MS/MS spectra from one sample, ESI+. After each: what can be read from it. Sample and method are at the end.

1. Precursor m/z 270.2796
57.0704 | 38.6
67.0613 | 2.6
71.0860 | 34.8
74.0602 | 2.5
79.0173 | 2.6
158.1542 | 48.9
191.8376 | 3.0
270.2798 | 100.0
Likely formula C17H35NO ([M+H]+, ion C17H36NO+). Eluted at 10.8 min.
Assigned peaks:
- 57.0704 C4H9+
- 71.0860 C5H11+
- 74.0602 C3H8NO+
- 158.1542 C9H20NO+
- 270.2798 C17H36NO+ (precursor)
Structure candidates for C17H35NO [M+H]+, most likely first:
- N,N-bis(2-ethylhexyl)formamide, CCCCC(CC)CN(C=O)CC(CC)CCCC, p=15%
- N,N-dioctylformamide, CCCCCCCCN(C=O)CCCCCCCC, p=6%
- N-octylnonanamide, CCCCCCCCNC(=O)CCCCCCCC, p=4%
- other, p=75%

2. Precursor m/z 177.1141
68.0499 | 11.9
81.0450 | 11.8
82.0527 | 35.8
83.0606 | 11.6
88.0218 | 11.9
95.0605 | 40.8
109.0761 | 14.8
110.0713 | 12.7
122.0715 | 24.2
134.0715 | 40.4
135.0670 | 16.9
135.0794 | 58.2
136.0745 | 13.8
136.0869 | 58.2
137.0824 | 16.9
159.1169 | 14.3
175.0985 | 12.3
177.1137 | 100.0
Tentative composition C9H13N4+. Eluted at 12.8 min.
Assigned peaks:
- 68.0499 C4H6N+
- 81.0450 C4H5N2+ (C5H8N2 lost)
- 83.0606 C4H7N2+ (C5H6N2 lost)
- 95.0605 C5H7N2+ (C4H6N2 lost)
- 109.0761 C6H9N2+ (C3H4N2 lost)
- 110.0713 C5H8N3+ (C4H5N lost)
- 122.0715 C6H8N3+ (C3H5N lost)
- 134.0715 C7H8N3+ (C2H5N lost)
- 135.0670 C6H7N4+ (C3H6 lost)
- 135.0794 C7H9N3+•
- 136.0745 C6H8N4+•
- 136.0869 C7H10N3+ (C2H3N lost)
- 137.0824 C6H9N4+ (C3H4 lost)
- 177.1137 C9H13N4+ (precursor)

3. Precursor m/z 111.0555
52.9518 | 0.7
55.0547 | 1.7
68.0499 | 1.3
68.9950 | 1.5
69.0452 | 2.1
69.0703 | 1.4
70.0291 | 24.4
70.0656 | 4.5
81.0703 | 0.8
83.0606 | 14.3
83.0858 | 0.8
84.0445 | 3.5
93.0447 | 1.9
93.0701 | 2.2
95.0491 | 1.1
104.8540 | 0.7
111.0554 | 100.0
Ion formula C5H7N2O+; adduct and structure open. Eluted at 5.8 min.
Assigned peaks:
- 55.0547 C4H7+ (CN2O lost)
- 68.0499 C4H6N+ (HNCO lost)
- 69.0452 C3H5N2+ (C2H2O lost)
- 70.0291 C3H4NO+ (C2H3N lost)
- 83.0606 C4H7N2+ (CO lost)
- 84.0445 C4H6NO+ (HCN lost)
- 93.0447 C5H5N2+ (H2O lost)
- 111.0554 C5H7N2O+ (precursor)

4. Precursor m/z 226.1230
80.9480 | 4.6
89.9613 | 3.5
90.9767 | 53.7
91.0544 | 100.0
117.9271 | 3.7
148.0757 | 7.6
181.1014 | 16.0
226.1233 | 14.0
Ion formula C15H16NO+; adduct and structure open. Eluted at 10.4 min.
Assigned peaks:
- 91.0544 C7H7+
- 148.0757 C9H10NO+ (C6H6 lost)
- 181.1014 C14H13+ (CH3NO lost)
- 226.1233 C15H16NO+ (precursor)

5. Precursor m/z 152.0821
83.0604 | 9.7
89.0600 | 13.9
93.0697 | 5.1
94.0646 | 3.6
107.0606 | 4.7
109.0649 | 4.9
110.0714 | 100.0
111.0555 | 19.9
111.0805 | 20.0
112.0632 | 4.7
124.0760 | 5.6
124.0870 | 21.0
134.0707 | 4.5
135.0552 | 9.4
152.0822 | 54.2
Ion formula C7H10N3O+; adduct and structure open. Eluted at 5.8 min.
Assigned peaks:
- 83.0604 C4H7N2+ (C3H3NO lost)
- 107.0606 C6H7N2+ (CH3NO lost)
- 110.0714 C5H8N3+ (C2H2O lost)
- 111.0555 C5H7N2O+ (C2H3N lost)
- 124.0870 C6H10N3+ (CO lost)
- 134.0707 C7H8N3+ (H2O lost)
- 135.0552 C7H7N2O+ (NH3 lost)
- 152.0822 C7H10N3O+ (precursor)

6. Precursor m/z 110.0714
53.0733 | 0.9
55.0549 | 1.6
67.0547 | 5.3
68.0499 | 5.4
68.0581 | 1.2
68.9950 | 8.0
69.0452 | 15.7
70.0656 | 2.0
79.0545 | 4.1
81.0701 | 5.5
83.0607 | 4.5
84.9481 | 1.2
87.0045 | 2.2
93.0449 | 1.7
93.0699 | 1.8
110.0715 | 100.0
Ion formula C5H8N3+; adduct and structure open. Eluted at 5.3 min.
Assigned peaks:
- 55.0549 C4H7+ (CHN3 lost)
- 68.0499 C4H6N+ (CH2N2 lost)
- 69.0452 C3H5N2+ (C2H3N lost)
- 70.0656 C4H8N+ (CN2 lost)
- 83.0607 C4H7N2+ (HCN lost)
- 93.0449 C5H5N2+ (NH3 lost)
- 110.0715 C5H8N3+ (precursor)

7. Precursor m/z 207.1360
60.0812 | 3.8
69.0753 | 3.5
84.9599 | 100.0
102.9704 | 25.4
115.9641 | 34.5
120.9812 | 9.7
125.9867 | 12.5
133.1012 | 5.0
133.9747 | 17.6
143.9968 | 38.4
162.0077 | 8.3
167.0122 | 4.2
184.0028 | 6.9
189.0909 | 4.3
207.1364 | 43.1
No annotation. Eluted at 10.3 min.

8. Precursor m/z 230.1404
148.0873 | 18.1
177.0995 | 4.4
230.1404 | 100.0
Ion formula C12H16N5+; adduct and structure open. Another ion of the same compound would help confirm this. Eluted at 5.8 min.
Assigned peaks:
- 148.0873 C8H10N3+ (C4H6N2 lost)
- 230.1404 C12H16N5+ (precursor)

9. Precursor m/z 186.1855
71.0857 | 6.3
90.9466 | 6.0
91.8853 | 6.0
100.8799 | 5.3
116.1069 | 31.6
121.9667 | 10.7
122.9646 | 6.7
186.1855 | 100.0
Likely formula C11H23NO ([M+H]+, ion C11H24NO+). Eluted at 10.5 min.
Assigned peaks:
- 71.0857 C5H11+
- 116.1069 C6H14NO+ (C5H10 lost)
- 186.1855 C11H24NO+ (precursor)
Structure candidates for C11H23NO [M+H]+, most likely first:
- CCC(C)CNC(=O)C(C)C(C)C (in silico), p=10%
- N-[(2S)-2-methylbutyl]hexanamide, CCCCCC(=O)NCC(C)CC, p=6%
- 3-methyl-N-(2-methylbutyl)pentanamide, CCC(C)CNC(=O)CC(C)CC, p=6%
- N-pentylhexanamide, CCCCCNC(=O)CCCCC, p=4%
- other, p=74%

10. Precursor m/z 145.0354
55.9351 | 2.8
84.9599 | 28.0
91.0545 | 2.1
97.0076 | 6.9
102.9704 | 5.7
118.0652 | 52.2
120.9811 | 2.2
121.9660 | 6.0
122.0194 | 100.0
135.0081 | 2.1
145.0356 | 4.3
Not annotated. Eluted at 7.4 min.

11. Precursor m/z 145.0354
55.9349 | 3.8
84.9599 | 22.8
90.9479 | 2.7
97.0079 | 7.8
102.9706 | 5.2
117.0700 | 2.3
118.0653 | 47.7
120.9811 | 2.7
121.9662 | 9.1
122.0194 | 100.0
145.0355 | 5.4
No annotation. Eluted at 6.9 min.

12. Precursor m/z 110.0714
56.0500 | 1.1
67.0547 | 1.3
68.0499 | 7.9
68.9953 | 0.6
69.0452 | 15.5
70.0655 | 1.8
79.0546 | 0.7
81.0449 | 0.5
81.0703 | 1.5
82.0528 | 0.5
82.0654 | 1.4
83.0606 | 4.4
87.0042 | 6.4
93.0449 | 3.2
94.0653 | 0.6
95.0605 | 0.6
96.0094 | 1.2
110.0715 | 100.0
Ion formula C5H8N3+; adduct and structure open. Eluted at 11.4 min.
Assigned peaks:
- 56.0500 C3H6N+ (C2H2N2 lost)
- 68.0499 C4H6N+ (CH2N2 lost)
- 69.0452 C3H5N2+ (C2H3N lost)
- 70.0655 C4H8N+ (CN2 lost)
- 83.0606 C4H7N2+ (HCN lost)
- 93.0449 C5H5N2+ (NH3 lost)
- 110.0715 C5H8N3+ (precursor)

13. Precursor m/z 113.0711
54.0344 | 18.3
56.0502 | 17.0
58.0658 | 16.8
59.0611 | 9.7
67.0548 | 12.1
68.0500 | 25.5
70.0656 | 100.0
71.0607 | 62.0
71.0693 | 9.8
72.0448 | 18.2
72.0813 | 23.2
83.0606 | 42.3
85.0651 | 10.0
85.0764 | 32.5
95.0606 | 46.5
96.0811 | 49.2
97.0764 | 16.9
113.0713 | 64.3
Ion formula C5H9N2O+; adduct and structure open. Eluted at 11.3 min.
Assigned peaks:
- 54.0344 C3H4N+ (C2H5NO lost)
- 56.0502 C3H6N+ (C2H3NO lost)
- 58.0658 C3H8N+ (C2HNO lost)
- 59.0611 C2H7N2+ (C3H2O lost)
- 68.0500 C4H6N+ (CH3NO lost)
- 70.0656 C4H8N+ (HNCO lost)
- 71.0607 C3H7N2+ (C2H2O lost)
- 72.0448 C3H6NO+ (C2H3N lost)
- 83.0606 C4H7N2+ (CH2O lost)
- 85.0764 C4H9N2+ (CO lost)
- 95.0606 C5H7N2+ (H2O lost)
- 113.0713 C5H9N2O+ (precursor)

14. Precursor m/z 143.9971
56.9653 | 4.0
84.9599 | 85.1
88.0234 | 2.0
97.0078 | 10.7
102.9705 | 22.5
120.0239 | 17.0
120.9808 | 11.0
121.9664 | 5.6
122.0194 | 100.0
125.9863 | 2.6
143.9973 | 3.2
Unassigned. Eluted at 9.9 min.

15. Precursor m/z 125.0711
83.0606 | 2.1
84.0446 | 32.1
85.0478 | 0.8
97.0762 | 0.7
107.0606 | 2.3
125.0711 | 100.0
Ion formula C6H9N2O+; adduct and structure open. Eluted at 5.8 min.
Assigned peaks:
- 83.0606 C4H7N2+ (C2H2O lost)
- 84.0446 C4H6NO+ (C2H3N lost)
- 107.0606 C6H7N2+ (H2O lost)
- 125.0711 C6H9N2O+ (precursor)

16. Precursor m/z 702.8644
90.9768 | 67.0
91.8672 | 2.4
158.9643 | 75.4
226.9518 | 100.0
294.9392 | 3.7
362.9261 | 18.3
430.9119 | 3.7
Not annotated. Eluted at 5.9 min.

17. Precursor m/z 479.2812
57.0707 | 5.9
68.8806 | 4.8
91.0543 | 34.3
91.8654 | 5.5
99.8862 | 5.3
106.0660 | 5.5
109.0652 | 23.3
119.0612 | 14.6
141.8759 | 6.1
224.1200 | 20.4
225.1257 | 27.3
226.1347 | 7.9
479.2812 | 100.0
Ion formula C31H35N4O+; adduct and structure open. Eluted at 5.3 min.
Assigned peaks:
- 57.0707 C4H9+
- 91.0543 C7H7+
- 106.0660 C7H8N+
- 109.0652 C7H9O+
- 119.0612 C7H7N2+
- 224.1200 C16H16O+•
- 225.1257 C14H15N3+•
- 226.1347 C14H16N3+
- 479.2812 C31H35N4O+ (precursor)

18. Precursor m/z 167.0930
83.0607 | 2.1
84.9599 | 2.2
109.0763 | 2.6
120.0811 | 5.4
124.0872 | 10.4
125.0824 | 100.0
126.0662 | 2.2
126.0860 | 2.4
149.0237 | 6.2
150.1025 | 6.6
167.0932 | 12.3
Likely formula C7H10N4O ([M+H]+, ion C7H11N4O+). Class: Organonitrogen compounds. Eluted at 11.2 min.
Assigned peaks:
- 124.0872 C6H10N3+ (HNCO lost)
- 125.0824 C5H9N4+ (C2H2O lost)
- 167.0932 C7H11N4O+ (precursor)
Structure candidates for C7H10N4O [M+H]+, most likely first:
- CC(=O)Nc1nc(C)nc(C)n1 (in silico), p=6%
- CC(=O)Nc1nnc(C)c(C)n1 (in silico), p=5%
- N-[6-(methylamino)pyrimidin-4-yl]acetamide, CNc1cc(NC(C)=O)ncn1, p=4%
- other, p=85%

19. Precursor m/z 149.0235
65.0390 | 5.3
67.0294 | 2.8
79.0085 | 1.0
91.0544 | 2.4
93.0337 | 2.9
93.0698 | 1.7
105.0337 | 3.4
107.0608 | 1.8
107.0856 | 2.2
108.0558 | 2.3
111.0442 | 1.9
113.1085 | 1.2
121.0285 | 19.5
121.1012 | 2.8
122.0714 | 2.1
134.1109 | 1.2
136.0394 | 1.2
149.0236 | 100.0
Ion formula C8H5O3+; adduct and structure open. Eluted at 5.0 min.
Assigned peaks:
- 65.0390 C5H5+ (C3O3 lost)
- 93.0337 C6H5O+ (C2O2 lost)
- 105.0337 C7H5O+ (CO2 lost)
- 121.0285 C7H5O2+ (CO lost)
- 149.0236 C8H5O3+ (precursor)

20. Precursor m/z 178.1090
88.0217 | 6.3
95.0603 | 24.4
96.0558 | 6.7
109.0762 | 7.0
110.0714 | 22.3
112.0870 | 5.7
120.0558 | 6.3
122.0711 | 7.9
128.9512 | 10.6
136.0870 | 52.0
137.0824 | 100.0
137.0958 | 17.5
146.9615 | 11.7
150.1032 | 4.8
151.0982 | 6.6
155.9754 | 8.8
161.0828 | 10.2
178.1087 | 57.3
Ion formula C8H12N5+; adduct and structure open. Eluted at 12.3 min.
Assigned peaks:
- 95.0603 C5H7N2+ (C3H5N3 lost)
- 96.0558 C4H6N3+ (C4H6N2 lost)
- 109.0762 C6H9N2+ (C2H3N3 lost)
- 110.0714 C5H8N3+ (C3H4N2 lost)
- 112.0870 C5H10N3+ (C3H2N2 lost)
- 120.0558 C6H6N3+ (C2H6N2 lost)
- 122.0711 C6H8N3+ (C2H4N2 lost)
- 136.0870 C7H10N3+ (CH2N2 lost)
- 137.0824 C6H9N4+ (C2H3N lost)
- 137.0958 C7H11N3+•
- 151.0982 C7H11N4+ (HCN lost)
- 161.0828 C8H9N4+ (NH3 lost)
- 178.1087 C8H12N5+ (precursor)

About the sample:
Mass spectrometer: Q Exactive
Run type: blank
Project: Cheese culture extracts 20190516
